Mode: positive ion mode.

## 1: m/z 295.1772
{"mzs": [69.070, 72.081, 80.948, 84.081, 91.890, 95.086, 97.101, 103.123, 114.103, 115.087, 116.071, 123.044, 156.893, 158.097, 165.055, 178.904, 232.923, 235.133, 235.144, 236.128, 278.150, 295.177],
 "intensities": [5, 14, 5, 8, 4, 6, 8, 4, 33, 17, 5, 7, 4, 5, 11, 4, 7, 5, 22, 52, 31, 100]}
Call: Ion C14H23N4O3+, likely [M+H]+ of C14H22N4O3; structure open. Confidence 0.82. Retention time: 41 s.
Candidates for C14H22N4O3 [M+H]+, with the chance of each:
  N=C(N)NCCCCNC(=O)CCc1cc(O)cc(O)c1 (in silico) 0.17
  something else 0.83
Peak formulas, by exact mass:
  m/z 295.177 C14H23N4O3+ (precursor)
  m/z 278.150 C14H20N3O3+ loss of NH3
  m/z 236.128 C13H18NO3+ loss of CH5N3
  m/z 235.144 C13H19N2O2+ loss of CH4N2O
  m/z 165.055 C9H9O3+ loss of C5H14N4
  m/z 158.097 C11H12N+ loss of C3H11N3O3
  m/z 123.044 C7H7O2+ loss of C7H16N4O
  m/z 116.071 C5H10NO2+ loss of C9H13N3O
  m/z 115.087 C5H11N2O+ loss of C9H12N2O2
  m/z 114.103 C5H12N3+ loss of C9H11NO3
  m/z 103.123 C5H15N2+ loss of C9H8N2O3
  m/z 97.101 C7H13+ loss of C7H10N4O3
  m/z 95.086 C7H11+
  m/z 84.081 C5H10N+
  m/z 72.081 C4H10N+
  m/z 69.070 C5H9+

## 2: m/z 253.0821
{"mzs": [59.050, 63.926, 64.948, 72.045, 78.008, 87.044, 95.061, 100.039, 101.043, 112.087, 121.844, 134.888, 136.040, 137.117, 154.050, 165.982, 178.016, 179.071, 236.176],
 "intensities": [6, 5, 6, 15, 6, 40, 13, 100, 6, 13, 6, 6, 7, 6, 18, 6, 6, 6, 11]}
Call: Ion C11H13N2O5+, likely [M+H]+ of C11H12N2O5; structure open. Confidence 0.95. Retention time: 72 s.
Candidates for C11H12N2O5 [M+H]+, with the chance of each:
  5-[(2-acetamidoacetyl)amino]-2-hydroxybenzoic acid, CC(=O)NCC(=O)Nc1ccc(O)c(C(=O)O)c1 0.25
  2-[(2-acetamidoacetyl)amino]-5-hydroxybenzoic acid, CC(=O)NCC(=O)Nc1ccc(O)cc1C(=O)O 0.04
  something else 0.71
Peak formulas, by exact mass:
  m/z 179.071 C10H11O3+ loss of CH2N2O2
  m/z 154.050 C7H8NO3+ loss of C4H5NO2
  m/z 136.040 C7H6NO2+ loss of C4H7NO3
  m/z 100.039 C4H6NO2+ loss of C7H7NO3
  m/z 95.061 C5H7N2+ loss of C6H6O5
  m/z 87.044 C4H7O2+ loss of C7H6N2O3
  m/z 72.045 C3H6NO+ loss of C8H7NO4
  m/z 59.050 C3H7O+ loss of C8H6N2O4

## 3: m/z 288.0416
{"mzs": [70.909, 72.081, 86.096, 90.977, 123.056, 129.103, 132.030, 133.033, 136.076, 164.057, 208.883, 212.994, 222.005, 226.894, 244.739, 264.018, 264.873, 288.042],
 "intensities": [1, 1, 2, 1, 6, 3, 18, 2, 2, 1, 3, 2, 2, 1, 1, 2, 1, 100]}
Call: Ion C11H11N3NaO3S+, likely [M+Na]+ of C11H11N3O3S; structure open. Class: Benzene and substituted derivatives. This ion alone may not settle the call. Confidence 0.93. Retention time: 121 s.
Peak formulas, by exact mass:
  m/z 288.042 C11H11N3NaO3S+ (precursor)
  m/z 136.076 C8H10NO+ loss of C3HN2NaO2S
  m/z 132.030 C5H5N2NaO+•
  m/z 123.056 C6H7N2O+ loss of C5H4NNaO2S

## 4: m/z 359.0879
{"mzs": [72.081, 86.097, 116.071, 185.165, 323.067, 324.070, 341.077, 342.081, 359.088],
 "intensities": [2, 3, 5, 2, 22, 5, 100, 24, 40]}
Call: Best formula C17H14N2O7 as [M+H]+; not identified further. Retention time: 41 s.
Peak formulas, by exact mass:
  m/z 359.088 C17H15N2O7+ (precursor)
  m/z 341.077 C17H13N2O6+ loss of H2O
  m/z 323.067 C17H11N2O5+ loss of 2 H2O

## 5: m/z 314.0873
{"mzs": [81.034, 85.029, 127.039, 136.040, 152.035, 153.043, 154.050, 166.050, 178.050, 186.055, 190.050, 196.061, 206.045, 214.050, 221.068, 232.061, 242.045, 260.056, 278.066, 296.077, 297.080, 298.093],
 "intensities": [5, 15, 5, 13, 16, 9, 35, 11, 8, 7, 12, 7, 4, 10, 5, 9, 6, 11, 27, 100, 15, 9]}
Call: The ion is C13H16NO8+. Class: Benzene and substituted derivatives. Confidence 1.00. Retention time: 30 s.
Peak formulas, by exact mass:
  m/z 296.077 C13H14NO7+ loss of H2O
  m/z 278.066 C13H12NO6+ loss of 2 H2O
  m/z 260.056 C13H10NO5+ loss of 3 H2O
  m/z 242.045 C13H8NO4+ loss of H8O4
  m/z 232.061 C12H10NO4+ loss of CH6O4
  m/z 214.050 C12H8NO3+ loss of CH8O5
  m/z 206.045 C10H8NO4+ loss of C3H8O4
  m/z 196.061 C9H10NO4+ loss of C4H6O4
  m/z 190.050 C10H8NO3+ loss of C3H8O5
  m/z 186.055 C11H8NO2+ loss of C2H8O6
  m/z 178.050 C9H8NO3+ loss of C4H8O5
  m/z 166.050 C8H8NO3+ loss of C5H8O5
  m/z 154.050 C7H8NO3+ loss of C6H8O5
  m/z 152.035 C7H6NO3+ loss of C6H10O5
  m/z 136.040 C7H6NO2+ loss of C6H10O6
  m/z 127.039 C6H7O3+ loss of C7H9NO5
  m/z 85.029 C4H5O2+
  m/z 81.034 C5H5O+

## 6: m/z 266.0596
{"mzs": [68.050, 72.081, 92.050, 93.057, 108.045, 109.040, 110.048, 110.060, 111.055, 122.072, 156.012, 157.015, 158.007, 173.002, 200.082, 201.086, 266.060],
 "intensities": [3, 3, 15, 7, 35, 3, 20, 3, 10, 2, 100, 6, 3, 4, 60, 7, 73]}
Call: Ion C11H12N3O3S+, likely [M+H]+ of C11H11N3O3S; structure open. Class: Benzene and substituted derivatives. Confidence 0.99. Retention time: 120 s.
Candidates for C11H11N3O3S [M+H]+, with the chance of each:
  5-Hydroxysulfapyridine, Nc1ccc(S(=O)(=O)Nc2ccc(O)cn2)cc1 0.28
  Nc1ccc(S(=O)(=O)Nc2ncccc2O)cc1 (in silico) 0.05
  something else 0.67
Peak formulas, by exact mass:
  m/z 266.060 C11H12N3O3S+ (precursor)
  m/z 200.082 C11H10N3O+ loss of H2O2S
  m/z 173.002 C5H5N2O3S+ loss of C6H7N
  m/z 156.012 C6H6NO2S+ loss of C5H6N2O
  m/z 111.055 C5H7N2O+ loss of C6H5NO2S
  m/z 110.048 C5H6N2O+•
  m/z 108.045 C6H6NO+ loss of C5H6N2O2S
  m/z 92.050 C6H6N+ loss of C5H6N2O3S

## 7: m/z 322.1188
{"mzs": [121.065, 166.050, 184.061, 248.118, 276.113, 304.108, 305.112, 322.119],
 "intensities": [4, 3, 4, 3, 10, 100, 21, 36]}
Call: Ion C18H16N3O3+, likely [M+H]+ of C18H15N3O3; structure open. Confidence 0.90. Retention time: 23 s.
Peak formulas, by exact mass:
  m/z 322.119 C18H16N3O3+ (precursor)
  m/z 304.108 C18H14N3O2+ loss of H2O
  m/z 276.113 C17H14N3O+ loss of CH2O2

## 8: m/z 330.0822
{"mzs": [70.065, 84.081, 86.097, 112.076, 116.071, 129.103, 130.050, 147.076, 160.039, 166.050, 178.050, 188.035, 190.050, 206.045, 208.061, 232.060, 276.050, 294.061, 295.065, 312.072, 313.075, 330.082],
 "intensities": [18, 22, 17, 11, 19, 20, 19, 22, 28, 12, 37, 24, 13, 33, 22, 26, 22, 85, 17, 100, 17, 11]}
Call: The ion is C13H16NO9+. Confidence 1.00. Retention time: 25 s.
Peak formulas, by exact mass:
  m/z 330.082 C13H16NO9+ (precursor)
  m/z 312.072 C13H14NO8+ loss of H2O
  m/z 294.061 C13H12NO7+ loss of 2 H2O
  m/z 276.050 C13H10NO6+ loss of 3 H2O
  m/z 232.060 C12H10NO4+ loss of CH6O5
  m/z 208.061 C10H10NO4+ loss of C3H6O5
  m/z 206.045 C10H8NO4+ loss of C3H8O5
  m/z 190.050 C10H8NO3+ loss of C3H8O6
  m/z 188.035 C10H6NO3+ loss of C3H10O6
  m/z 178.050 C9H8NO3+ loss of C4H8O6
  m/z 166.050 C8H8NO3+ loss of C5H8O6
  m/z 160.039 C9H6NO2+ loss of C4H10O7
  m/z 130.050 C5H8NO3+
  m/z 116.071 C5H10NO2+
  m/z 112.076 C6H10NO+
  m/z 86.097 C5H12N+
  m/z 84.081 C5H10N+
  m/z 70.065 C4H8N+

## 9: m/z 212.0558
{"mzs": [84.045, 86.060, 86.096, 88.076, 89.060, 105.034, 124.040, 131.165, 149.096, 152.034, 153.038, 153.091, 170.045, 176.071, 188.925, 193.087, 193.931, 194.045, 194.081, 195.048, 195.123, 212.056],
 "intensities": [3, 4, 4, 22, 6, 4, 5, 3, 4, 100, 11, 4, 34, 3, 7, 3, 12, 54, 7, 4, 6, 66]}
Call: Ion C9H10NO5+, likely [M+H]+ of C9H9NO5; structure open. Class: Benzene and substituted derivatives. Confidence 0.98. Retention time: 50 s.
Peak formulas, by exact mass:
  m/z 212.056 C9H10NO5+ (precursor)
  m/z 194.045 C9H8NO4+ loss of H2O
  m/z 170.045 C7H8NO4+ loss of C2H2O
  m/z 152.034 C7H6NO3+ loss of C2H4O2
  m/z 124.040 C6H6NO2+ loss of C3H4O3

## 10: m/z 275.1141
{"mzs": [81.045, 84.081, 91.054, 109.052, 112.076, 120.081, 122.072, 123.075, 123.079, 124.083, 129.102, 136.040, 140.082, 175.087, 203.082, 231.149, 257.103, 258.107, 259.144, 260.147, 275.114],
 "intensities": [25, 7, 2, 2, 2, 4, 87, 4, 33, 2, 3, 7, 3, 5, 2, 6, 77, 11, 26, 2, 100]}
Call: Ion C13H15N4O3+, likely [M+H]+ of C13H14N4O3; structure open. Class: Benzene and substituted derivatives. Confidence 0.78. Retention time: 39 s.
Candidates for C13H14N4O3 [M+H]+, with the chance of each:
  Cc1ncc(CNc2cc(C(=O)O)ccc2O)c(N)n1 (in silico) 0.10
  something else 0.90
Peak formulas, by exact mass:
  m/z 275.114 C13H15N4O3+ (precursor)
  m/z 257.103 C13H13N4O2+ loss of H2O
  m/z 175.087 C10H11N2O+ loss of C3H4N2O2
  m/z 136.040 C7H6NO2+ loss of C6H9N3O
  m/z 123.079 C6H9N3+•
  m/z 122.072 C6H8N3+ loss of C7H7NO3
  m/z 120.081 C8H10N+ loss of C5H5N3O3
  m/z 84.081 C5H10N+ loss of C8H5N3O3
  m/z 81.045 C4H5N2+ loss of C9H10N2O3

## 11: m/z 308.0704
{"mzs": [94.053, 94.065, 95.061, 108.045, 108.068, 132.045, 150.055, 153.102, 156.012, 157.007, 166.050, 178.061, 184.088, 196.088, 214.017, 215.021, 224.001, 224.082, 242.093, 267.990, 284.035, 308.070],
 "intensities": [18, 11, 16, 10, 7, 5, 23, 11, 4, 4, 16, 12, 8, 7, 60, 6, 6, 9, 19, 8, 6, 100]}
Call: Ion C13H14N3O4S+, likely [M+H]+ of C13H13N3O4S; structure open. Class: Benzene and substituted derivatives. Confidence 0.97. Retention time: 112 s.
Candidates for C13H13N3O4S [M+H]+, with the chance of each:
  O=C(CO)Nc1ccc(S(=O)(=O)Nc2ccccn2)cc1 (in silico) 0.22
  something else 0.78
Peak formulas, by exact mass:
  m/z 308.070 C13H14N3O4S+ (precursor)
  m/z 242.093 C13H12N3O2+ loss of H2O2S
  m/z 224.082 C13H10N3O+ loss of H4O3S
  m/z 214.017 C8H8NO4S+ loss of C5H6N2
  m/z 196.088 C12H10N3+ loss of CH4O4S
  m/z 184.088 C11H10N3+ loss of C2H4O4S
  m/z 178.061 C8H8N3O2+ loss of C5H6O2S
  m/z 166.050 C8H8NO3+ loss of C5H6N2OS
  m/z 157.007 C5H5N2O2S+ loss of C8H9NO2
  m/z 156.012 C6H6NO2S+ loss of C7H8N2O2
  m/z 150.055 C8H8NO2+ loss of C5H6N2O2S
  m/z 132.045 C8H6NO+ loss of C5H8N2O3S
  m/z 108.068 C6H8N2+•
  m/z 108.045 C6H6NO+
  m/z 95.061 C5H7N2+
  m/z 94.065 C6H8N+
  m/z 94.053 C5H6N2+•

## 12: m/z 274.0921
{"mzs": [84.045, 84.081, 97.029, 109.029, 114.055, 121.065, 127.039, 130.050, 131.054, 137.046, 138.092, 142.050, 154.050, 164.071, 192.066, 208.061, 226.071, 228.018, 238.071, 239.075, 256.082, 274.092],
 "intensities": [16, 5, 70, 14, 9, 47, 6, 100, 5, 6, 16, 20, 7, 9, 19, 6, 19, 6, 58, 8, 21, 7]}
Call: The ion is C11H16NO7+. Confidence 0.97. Retention time: 17 s.
Peak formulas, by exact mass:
  m/z 274.092 C11H16NO7+ (precursor)
  m/z 256.082 C11H14NO6+ loss of H2O
  m/z 238.071 C11H12NO5+ loss of 2 H2O
  m/z 226.071 C10H12NO5+ loss of CH4O2
  m/z 208.061 C10H10NO4+ loss of CH6O3
  m/z 192.066 C10H10NO3+ loss of CH6O4
  m/z 164.071 C9H10NO2+ loss of C2H6O5
  m/z 154.050 C7H8NO3+ loss of C4H8O4
  m/z 142.050 C6H8NO3+ loss of C5H8O4
  m/z 138.092 C8H12NO+ loss of C3H4O6
  m/z 130.050 C5H8NO3+ loss of C6H8O4
  m/z 127.039 C6H7O3+ loss of C5H9NO4
  m/z 121.065 C8H9O+ loss of C3H7NO6
  m/z 114.055 C5H8NO2+ loss of C6H8O5
  m/z 109.029 C6H5O2+ loss of C5H11NO5
  m/z 97.029 C5H5O2+ loss of C6H11NO5
  m/z 84.081 C5H10N+ loss of C6H6O7
  m/z 84.045 C4H6NO+ loss of C7H10O6

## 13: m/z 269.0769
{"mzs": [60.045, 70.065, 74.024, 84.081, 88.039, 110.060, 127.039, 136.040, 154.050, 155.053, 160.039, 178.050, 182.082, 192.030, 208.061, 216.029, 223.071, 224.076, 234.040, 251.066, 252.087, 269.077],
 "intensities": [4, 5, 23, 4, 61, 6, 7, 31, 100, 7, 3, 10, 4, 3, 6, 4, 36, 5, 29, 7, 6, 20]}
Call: Ion C11H13N2O6+, likely [M+H]+ of C11H12N2O6; structure open. Class: Carboxylic acids and derivatives. Confidence 0.99. Retention time: 26 s.
Candidates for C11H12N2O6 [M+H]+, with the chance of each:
  3-[(2-amino-3-carboxypropanoyl)amino]-4-hydroxybenzoic acid, NC(CC(=O)O)C(=O)Nc1cc(C(=O)O)ccc1O 0.08
  NC(CC(=O)O)C(=O)Nc1ccc(O)c(C(=O)O)c1 0.04
  NC(CC(=O)Nc1ccc(O)c(C(=O)O)c1)C(=O)O (in silico) 0.03
  something else 0.85
Peak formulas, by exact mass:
  m/z 269.077 C11H13N2O6+ (precursor)
  m/z 251.066 C11H11N2O5+ loss of H2O
  m/z 234.040 C11H8NO5+ loss of H2O + NH3
  m/z 223.071 C10H11N2O4+ loss of CH2O2
  m/z 208.061 C10H10NO4+ loss of CH3NO2
  m/z 182.082 C9H12NO3+ loss of C2HNO3
  m/z 178.050 C9H8NO3+ loss of C2H5NO3
  m/z 154.050 C7H8NO3+ loss of C4H5NO3
  m/z 136.040 C7H6NO2+ loss of C4H7NO4
  m/z 127.039 C6H7O3+ loss of C5H6N2O3
  m/z 110.060 C6H8NO+ loss of C5H5NO5
  m/z 88.039 C3H6NO2+ loss of C8H7NO4
  m/z 74.024 C2H4NO2+ loss of C9H9NO4
  m/z 70.065 C4H8N+ loss of C7H5NO6

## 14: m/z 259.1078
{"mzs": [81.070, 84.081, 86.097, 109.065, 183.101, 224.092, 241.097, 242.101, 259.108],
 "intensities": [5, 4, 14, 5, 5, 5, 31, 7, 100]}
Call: Ion C14H15N2O3+, likely [M+H]+ of C14H14N2O3; structure open. Confidence 0.71. Retention time: 57 s.
Peak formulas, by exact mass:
  m/z 259.108 C14H15N2O3+ (precursor)
  m/z 241.097 C14H13N2O2+ loss of H2O
  m/z 109.065 C7H9O+ loss of C7H6N2O2
  m/z 84.081 C5H10N+ loss of C9H5NO3
  m/z 81.070 C6H9+ loss of C8H6N2O3

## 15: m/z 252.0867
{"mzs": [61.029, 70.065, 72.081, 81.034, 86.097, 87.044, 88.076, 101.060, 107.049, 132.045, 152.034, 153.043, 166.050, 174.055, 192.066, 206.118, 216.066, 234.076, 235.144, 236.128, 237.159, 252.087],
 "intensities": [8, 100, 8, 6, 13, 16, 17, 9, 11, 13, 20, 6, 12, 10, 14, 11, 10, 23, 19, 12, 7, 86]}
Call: The ion is C12H14NO5+. Confidence 0.97. Retention time: 34 s.
Peak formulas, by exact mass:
  m/z 252.087 C12H14NO5+ (precursor)
  m/z 234.076 C12H12NO4+ loss of H2O
  m/z 216.066 C12H10NO3+ loss of 2 H2O
  m/z 192.066 C10H10NO3+ loss of C2H4O2
  m/z 174.055 C10H8NO2+ loss of C2H6O3
  m/z 166.050 C8H8NO3+ loss of C4H6O2
  m/z 152.034 C7H6NO3+ loss of C5H8O2
  m/z 132.045 C8H6NO+ loss of C4H8O4
  m/z 107.049 C7H7O+ loss of C5H7NO4
  m/z 101.060 C5H9O2+ loss of C7H5NO3
  m/z 88.076 C4H10NO+ loss of C8H4O4
  m/z 87.044 C4H7O2+ loss of C8H7NO3
  m/z 81.034 C5H5O+ loss of C7H9NO4
  m/z 72.081 C4H10N+ loss of C8H4O5
  m/z 70.065 C4H8N+ loss of C8H6O5
  m/z 61.029 C2H5O2+ loss of C10H9NO3

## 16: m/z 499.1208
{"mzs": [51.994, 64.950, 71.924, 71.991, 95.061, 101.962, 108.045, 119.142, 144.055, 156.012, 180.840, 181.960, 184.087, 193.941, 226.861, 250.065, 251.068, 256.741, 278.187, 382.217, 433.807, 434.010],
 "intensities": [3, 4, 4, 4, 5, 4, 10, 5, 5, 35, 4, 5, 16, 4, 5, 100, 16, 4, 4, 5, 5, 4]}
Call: The ion is C22H23N6O4S2+. Class: Benzene and substituted derivatives. Confidence 0.99. Retention time: 107 s.
Peak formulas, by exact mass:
  m/z 156.012 C6H6NO2S+
  m/z 144.055 C8H6N3+
  m/z 108.045 C6H6NO+
  m/z 95.061 C5H7N2+

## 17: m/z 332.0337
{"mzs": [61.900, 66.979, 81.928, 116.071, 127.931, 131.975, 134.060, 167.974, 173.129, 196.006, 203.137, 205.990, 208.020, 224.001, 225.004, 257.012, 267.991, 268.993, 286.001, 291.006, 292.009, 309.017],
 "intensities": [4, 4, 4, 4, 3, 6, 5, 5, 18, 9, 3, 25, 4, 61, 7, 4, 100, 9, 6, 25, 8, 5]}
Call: No annotation. Retention time: 117 s.

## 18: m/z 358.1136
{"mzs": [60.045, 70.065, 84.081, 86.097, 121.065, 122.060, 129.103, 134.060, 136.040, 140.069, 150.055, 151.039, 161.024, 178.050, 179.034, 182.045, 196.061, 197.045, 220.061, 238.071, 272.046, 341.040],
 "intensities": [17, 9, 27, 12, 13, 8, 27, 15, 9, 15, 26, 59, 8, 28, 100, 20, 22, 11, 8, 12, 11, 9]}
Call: The ion is C15H20NO9+. Confidence 0.96. Retention time: 33 s.
Peak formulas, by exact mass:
  m/z 238.071 C11H12NO5+ loss of C4H8O4
  m/z 220.061 C11H10NO4+ loss of C4H10O5
  m/z 197.045 C9H9O5+ loss of C6H11NO4
  m/z 196.061 C9H10NO4+ loss of C6H10O5
  m/z 182.045 C8H8NO4+ loss of C7H12O5
  m/z 179.034 C9H7O4+ loss of C6H13NO5
  m/z 178.050 C9H8NO3+ loss of C6H12O6
  m/z 161.024 C9H5O3+ loss of C6H15NO6
  m/z 151.039 C8H7O3+
  m/z 150.055 C8H8NO2+
  m/z 136.040 C7H6NO2+
  m/z 134.060 C8H8NO+
  m/z 122.060 C7H8NO+
  m/z 121.065 C8H9O+
  m/z 86.097 C5H12N+
  m/z 84.081 C5H10N+
  m/z 70.065 C4H8N+
  m/z 60.045 C2H6NO+

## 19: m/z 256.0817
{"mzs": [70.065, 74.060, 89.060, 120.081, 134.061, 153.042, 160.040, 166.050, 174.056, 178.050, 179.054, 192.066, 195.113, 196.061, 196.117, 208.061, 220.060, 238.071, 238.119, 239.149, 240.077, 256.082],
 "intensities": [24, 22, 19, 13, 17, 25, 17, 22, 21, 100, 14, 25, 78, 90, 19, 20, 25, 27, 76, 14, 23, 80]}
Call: Ion C11H14NO6+, likely [M+H]+ of C11H13NO6; structure open. Confidence 0.93. Retention time: 32 s.
Peak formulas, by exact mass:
  m/z 256.082 C11H14NO6+ (precursor)
  m/z 238.071 C11H12NO5+ loss of H2O
  m/z 220.060 C11H10NO4+ loss of 2 H2O
  m/z 208.061 C10H10NO4+ loss of CH4O2
  m/z 196.061 C9H10NO4+ loss of C2H4O2
  m/z 192.066 C10H10NO3+ loss of CH2O2 + H2O
  m/z 178.050 C9H8NO3+ loss of C2H6O3
  m/z 174.056 C10H8NO2+ loss of CH6O4
  m/z 166.050 C8H8NO3+ loss of C3H6O3
  m/z 160.040 C9H6NO2+ loss of C2H8O4
  m/z 153.042 C7H7NO3+•
  m/z 134.061 C8H8NO+ loss of C3H6O5
  m/z 120.081 C8H10N+ loss of C3H4O6
  m/z 89.060 C4H9O2+ loss of C7H5NO4
  m/z 74.060 C3H8NO+ loss of C8H6O5
  m/z 70.065 C4H8N+ loss of C7H6O6

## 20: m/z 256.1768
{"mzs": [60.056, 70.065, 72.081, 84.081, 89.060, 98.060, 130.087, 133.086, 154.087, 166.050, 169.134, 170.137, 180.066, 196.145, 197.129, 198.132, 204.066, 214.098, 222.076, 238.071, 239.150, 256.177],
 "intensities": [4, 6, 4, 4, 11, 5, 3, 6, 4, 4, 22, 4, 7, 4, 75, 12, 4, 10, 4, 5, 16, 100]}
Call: Ion C11H22N5O2+, likely [M+H]+ of C11H21N5O2; structure open. Class: Carboxylic acids and derivatives. Confidence 0.92. Retention time: 25 s.
Candidates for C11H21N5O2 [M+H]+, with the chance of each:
  CC(C)C1NC(=O)C(CCCNC(=N)N)NC1=O (in silico) 0.18
  something else 0.82
Peak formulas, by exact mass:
  m/z 256.177 C11H22N5O2+ (precursor)
  m/z 197.129 C10H17N2O2+ loss of CH5N3
  m/z 196.145 C10H18N3O+ loss of CH4N2O
  m/z 169.134 C9H17N2O+ loss of C2H5N3O
  m/z 154.087 C8H12NO2+ loss of C3H10N4
  m/z 130.087 C6H12NO2+ loss of C5H10N4
  m/z 98.060 C5H8NO+ loss of C6H14N4O
  m/z 84.081 C5H10N+ loss of C6H12N4O2
  m/z 72.081 C4H10N+ loss of C7H12N4O2
  m/z 70.065 C4H8N+ loss of C7H14N4O2

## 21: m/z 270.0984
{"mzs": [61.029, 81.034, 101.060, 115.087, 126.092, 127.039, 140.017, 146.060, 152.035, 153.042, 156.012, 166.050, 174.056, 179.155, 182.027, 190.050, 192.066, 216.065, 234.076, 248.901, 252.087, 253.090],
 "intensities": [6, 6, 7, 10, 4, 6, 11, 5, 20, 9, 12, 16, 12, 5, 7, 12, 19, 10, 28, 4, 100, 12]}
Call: Ion C12H16NO6+, likely [M+H]+ of C12H15NO6; structure open. Confidence 0.96. Retention time: 34 s.
Peak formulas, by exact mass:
  m/z 252.087 C12H14NO5+ loss of H2O
  m/z 234.076 C12H12NO4+ loss of 2 H2O
  m/z 216.065 C12H10NO3+ loss of 3 H2O
  m/z 192.066 C10H10NO3+ loss of C2H6O3
  m/z 190.050 C10H8NO3+ loss of C2H8O3
  m/z 174.056 C10H8NO2+ loss of C2H8O4
  m/z 166.050 C8H8NO3+ loss of C4H8O3
  m/z 152.035 C7H6NO3+ loss of C5H10O3
  m/z 146.060 C9H8NO+ loss of C3H8O5
  m/z 127.039 C6H7O3+ loss of C6H9NO3
  m/z 126.092 C7H12NO+ loss of C5H4O5
  m/z 101.060 C5H9O2+ loss of C7H7NO4
  m/z 81.034 C5H5O+ loss of C7H11NO5
  m/z 61.029 C2H5O2+

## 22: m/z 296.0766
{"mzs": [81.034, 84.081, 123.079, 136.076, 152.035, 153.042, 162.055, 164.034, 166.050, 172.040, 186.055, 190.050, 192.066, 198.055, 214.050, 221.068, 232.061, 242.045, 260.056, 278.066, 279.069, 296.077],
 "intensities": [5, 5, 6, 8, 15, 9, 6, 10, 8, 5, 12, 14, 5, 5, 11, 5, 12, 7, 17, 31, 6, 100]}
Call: The ion is C13H14NO7+. Confidence 0.98. Retention time: 30 s.
Peak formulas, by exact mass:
  m/z 296.077 C13H14NO7+ (precursor)
  m/z 278.066 C13H12NO6+ loss of H2O
  m/z 260.056 C13H10NO5+ loss of 2 H2O
  m/z 242.045 C13H8NO4+ loss of 3 H2O
  m/z 232.061 C12H10NO4+ loss of CH2O2 + H2O
  m/z 221.068 C11H11NO4+•
  m/z 214.050 C12H8NO3+ loss of CH6O4
  m/z 198.055 C12H8NO2+ loss of CH6O5
  m/z 192.066 C10H10NO3+ loss of C3H4O4
  m/z 190.050 C10H8NO3+ loss of C3H6O4
  m/z 186.055 C11H8NO2+ loss of C2H6O5
  m/z 172.040 C10H6NO2+ loss of C3H8O5
  m/z 166.050 C8H8NO3+ loss of C5H6O4
  m/z 164.034 C8H6NO3+ loss of C5H8O4
  m/z 162.055 C9H8NO2+ loss of C4H6O5
  m/z 153.042 C7H7NO3+•
  m/z 152.035 C7H6NO3+ loss of C6H8O4
  m/z 136.076 C8H10NO+ loss of C5H4O6
  m/z 84.081 C5H10N+
  m/z 81.034 C5H5O+

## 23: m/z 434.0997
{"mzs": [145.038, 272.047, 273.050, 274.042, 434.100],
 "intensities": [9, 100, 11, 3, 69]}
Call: Ion C17H21N3NaO7S+, likely [M+Na]+ of C17H21N3O7S; structure open. This ion alone may not settle the call. Confidence 0.92. Retention time: 124 s.
Peak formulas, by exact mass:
  m/z 434.100 C17H21N3NaO7S+ (precursor)
  m/z 272.047 C11H11N3NaO2S+ loss of C6H10O5
  m/z 145.038 C6H6N2NaO+

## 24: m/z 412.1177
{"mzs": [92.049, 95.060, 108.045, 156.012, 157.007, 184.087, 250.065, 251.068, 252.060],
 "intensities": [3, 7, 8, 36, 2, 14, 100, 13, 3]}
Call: Ion C17H22N3O7S+, likely [M+H]+ of C17H21N3O7S; structure open. Confidence 0.98. Retention time: 124 s.
Candidates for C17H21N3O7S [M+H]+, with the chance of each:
  O=S(=O)(Nc1ccccn1)c1ccc(NC2OC(CO)C(O)C(O)C2O)cc1 0.25
  Nc1ccc(S(=O)(=O)N(c2ccccn2)C2OC(CO)C(O)C(O)C2O)cc1 (in silico) 0.05
  something else 0.70
Peak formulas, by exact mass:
  m/z 250.065 C11H12N3O2S+ loss of C6H10O5
  m/z 184.087 C11H10N3+
  m/z 156.012 C6H6NO2S+
  m/z 108.045 C6H6NO+
  m/z 95.060 C5H7N2+

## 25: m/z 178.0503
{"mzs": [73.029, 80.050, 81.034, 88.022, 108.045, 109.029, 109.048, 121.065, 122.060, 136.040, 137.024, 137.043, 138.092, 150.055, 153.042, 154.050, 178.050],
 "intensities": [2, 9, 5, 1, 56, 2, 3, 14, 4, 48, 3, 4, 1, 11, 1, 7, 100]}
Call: The ion is C9H8NO3+. Class: Benzene and substituted derivatives. May be an in-source fragment. Confidence 1.00. Retention time: 113 s.
Peak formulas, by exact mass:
  m/z 178.050 C9H8NO3+ (precursor)
  m/z 150.055 C8H8NO2+ loss of CO
  m/z 137.024 C7H5O3+ loss of C2H3N
  m/z 136.040 C7H6NO2+ loss of C2H2O
  m/z 122.060 C7H8NO+ loss of C2O2
  m/z 108.045 C6H6NO+ loss of C3H2O2
  m/z 81.034 C5H5O+ loss of C4H3NO2
  m/z 80.050 C5H6N+ loss of C4H2O3

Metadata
Organism: Homo sapiens
MS platform: Q Exactive
Study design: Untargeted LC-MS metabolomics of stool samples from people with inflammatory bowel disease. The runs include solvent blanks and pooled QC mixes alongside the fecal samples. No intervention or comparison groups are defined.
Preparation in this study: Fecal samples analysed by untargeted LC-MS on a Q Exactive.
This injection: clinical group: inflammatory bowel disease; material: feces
Title: IBD Stool Samples Metabolomics
Keywords: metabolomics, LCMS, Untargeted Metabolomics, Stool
